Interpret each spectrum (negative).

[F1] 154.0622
154.0621: 100 = C6H8N3O2- precursor,
150.9436: 5,
150.9352: 8,
150.9277: 5,
150.9203: 6,
150.9117: 4,
137.0354: 34 = C6H5N2O2- (loss of NH3),
136.0515: 6 = C6H6N3O- (loss of H2O),
110.0722: 9 = C5H8N3- (loss of CO2),
109.1276: 5,
108.0564: 8 = C5H6N3- (loss of CH2O2),
101.9079: 5,
93.0454: 60 = C5H5N2- (loss of CH3NO2),
81.0455: 8 = C4H5N2- (loss of C2H3NO2),
72.0086: 11 = C2H2NO2- (loss of C4H6N2),
71.8823: 4
Result: C6H9N3O2, [M-H]-: histidine or an isomer (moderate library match). C(N)(Cc1cnc[nH]1)C(=O)O. Class: Organic acids and derivatives > Carboxylic acids and derivatives. Eluted at 1.8 min. CE 25.

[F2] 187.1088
187.1085: 18 = C8H15N2O3- precursor,
145.0982: 100 = C6H13N2O2- (loss of C2H2O),
125.0970: 41,
118.0506: 49 = C4H8NO3- (loss of C4H7N),
74.0245: 32 = C2H4NO2- (loss of C6H11NO),
61.0591: 10
Result: Ion C8H15N2O3-, likely [M-H]- of C8H16N2O3; structure open. Likely class: Carboxylic acids and derivatives. Eluted at 2.1 min. CE 25.
Candidates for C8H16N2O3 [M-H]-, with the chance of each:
N-alpha-acetyllysine, CC(=O)NC(CCCCN)C(=O)O (43%)
something else (57%)

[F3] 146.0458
146.0457: 45 = C5H8NO4- precursor,
128.0351: 49 = C5H6NO3- (loss of H2O),
102.0557: 100 = C4H8NO2- (loss of CO2)
Result: Composition C5H8NO4-; not identified further. Likely class: Carboxylic acids and derivatives. Eluted at 2.2 min. CE 25.

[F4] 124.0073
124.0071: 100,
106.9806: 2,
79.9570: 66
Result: Best structure, with high confidence: Taurine, NCCS(=O)(=O)O (C2H7NO3S, [M-H]-). Likely class: Organic sulfonic acids and derivatives. Eluted at 2.2 min. CE 25.
Candidates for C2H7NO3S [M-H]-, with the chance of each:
Taurine, NCCS(=O)(=O)O (93%)
something else (7%)

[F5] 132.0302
132.0300: 52 = C4H6NO4- precursor,
115.9185: 2,
115.0034: 22 = C4H3O4- (loss of NH3),
114.0197: 3,
88.0400: 100 = C3H6NO2- (loss of CO2),
87.0450: 2,
71.0134: 13 = C3H3O2- (loss of CH3NO2)
Result: Best structure, with high confidence: Aspartic acid, NC(CC(=O)O)C(=O)O (C4H7NO4, [M-H]-). Likely class: Carboxylic acids and derivatives. Eluted at 2.2 min. CE 25.
Candidates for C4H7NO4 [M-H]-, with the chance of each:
Aspartic acid, NC(CC(=O)O)C(=O)O (97%)
something else (3%)

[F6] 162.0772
162.0772: 57 = C6H12NO4- precursor,
150.9381: 22,
144.0664: 100 = C6H10NO3- (loss of H2O),
130.0587: 14,
126.0560: 25 = C6H8NO2- (loss of 2 H2O),
113.0244: 17 = C5H5O3- (loss of CH7NO),
102.8940: 16,
85.0292: 24 = C4H5O2- (loss of C2H7NO2),
82.0658: 24 = C5H8N- (loss of CH4O4),
78.9523: 13,
73.0291: 25 = C3H5O2- (loss of C3H7NO2),
71.0134: 14 = C3H3O2- (loss of C3H9NO2),
61.9280: 13,
54.0401: 13
Result: Ion C6H12NO4-, likely [M-H]- of C6H13NO4; structure open. Eluted at 2.2 min. CE 25.
Candidates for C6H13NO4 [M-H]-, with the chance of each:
Bicine, O=C(O)CN(CCO)CCO (34%)
2-amino-5,6-dihydroxyhexanoic acid, NC(CCC(O)CO)C(=O)O (9%)
something else (57%)

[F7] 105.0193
105.0190: 100 = C3H5O4- precursor,
90.0816: 8,
75.0083: 34 = C2H3O3- (loss of CH2O),
59.0135: 13 = C2H3O2- (loss of CH2O2),
55.9645: 10,
54.9913: 9
Result: Composition C3H5O4-; not identified further. Likely class: Organooxygen compounds. Eluted at 2.5 min. CE 25.

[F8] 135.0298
135.0297: 82 = C4H7O5- precursor,
130.0323: 14,
121.9621: 13,
75.0083: 100 = C2H3O3- (loss of C2H4O2),
59.0135: 21 = C2H3O2- (loss of C2H4O3),
54.0683: 13
Result: Composition C4H7O5-; not identified further. Likely class: Organooxygen compounds. Eluted at 2.7 min. CE 25.

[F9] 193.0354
150.0709: 49,
113.0243: 63 = C5H5O3- (loss of CH4O4),
72.9927: 60 = C2HO3- (loss of C4H8O4),
71.0134: 50 = C3H3O2- (loss of C3H6O5),
59.0135: 100 = C2H3O2- (loss of C4H6O5)
Result: Ion C6H9O7-, likely [M-H]- of C6H10O7; structure open. Eluted at 2.7 min. CE 25.
Candidates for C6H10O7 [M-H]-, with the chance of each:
Glucuronic acid, O=C(O)C1OC(O)C(O)C(O)C1O (30%)
5-Keto-D-gluconate, O=C(O)C(O)C(O)C(O)C(=O)CO (14%)
2,3,4,5-tetrahydroxy-6-oxohexanoic acid, O=CC(O)C(O)C(O)C(O)C(=O)O (10%)
3-dehydro-gulonate, O=C(O)C(O)C(=O)C(O)C(O)CO (8%)
sorbosonic acid, O=C(O)C(=O)C(O)C(O)C(O)CO (6%)
something else (32%)

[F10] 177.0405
135.1243: 7,
129.0194: 10 = C5H5O4- (loss of CH4O2),
87.0084: 100 = C3H3O3- (loss of C3H6O3),
78.0779: 6,
60.0029: 7,
59.0133: 9 = C2H3O2- (loss of C4H6O4),
53.9366: 7
Result: Composition C6H9O6-; not identified further. Eluted at 2.9 min. CE 25.

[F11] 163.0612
163.0611: 100 = C6H11O5- precursor,
145.0505: 39 = C6H9O4- (loss of H2O),
143.0348: 2,
101.0241: 3 = C4H5O3- (loss of C2H6O2),
99.0449: 15 = C5H7O2- (loss of CH2O2 + H2O),
87.0449: 2,
83.0499: 4 = C5H7O- (loss of CH4O4),
83.0135: 7 = C4H3O2- (loss of C2H8O3),
81.0342: 9 = C5H5O- (loss of CH6O4),
73.0291: 68 = C3H5O2- (loss of C3H6O3),
72.9928: 1,
71.0498: 2,
71.0135: 7 = C3H3O2- (loss of C3H8O3),
57.0341: 2
Result: Composition C6H11O5-; not identified further. Eluted at 3.0 min. CE 25.

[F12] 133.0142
133.0140: 55 = C4H5O5- precursor,
115.9205: 7,
115.0034: 100 = C4H3O4- (loss of H2O),
109.0082: 3,
89.0242: 5 = C3H5O3- (loss of CO2),
89.0125: 3,
88.0404: 4,
72.9927: 14 = C2HO3- (loss of C2H4O2),
71.0134: 59 = C3H3O2- (loss of CH2O3)
Result: Composition C4H5O5-; not identified further. Likely class: Hydroxy acids and derivatives. Eluted at 3.1 min. CE 25.

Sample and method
Organism: Homo sapiens
Mass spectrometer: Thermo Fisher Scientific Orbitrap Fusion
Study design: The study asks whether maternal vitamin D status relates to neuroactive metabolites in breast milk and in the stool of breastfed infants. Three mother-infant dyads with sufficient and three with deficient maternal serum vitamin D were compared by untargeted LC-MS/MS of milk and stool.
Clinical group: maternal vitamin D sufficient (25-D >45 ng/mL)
Material: infant stool
Extract: methanol
Sample metadata: sample source: Infant Stool MS Ionization; vitamin d status: High
Data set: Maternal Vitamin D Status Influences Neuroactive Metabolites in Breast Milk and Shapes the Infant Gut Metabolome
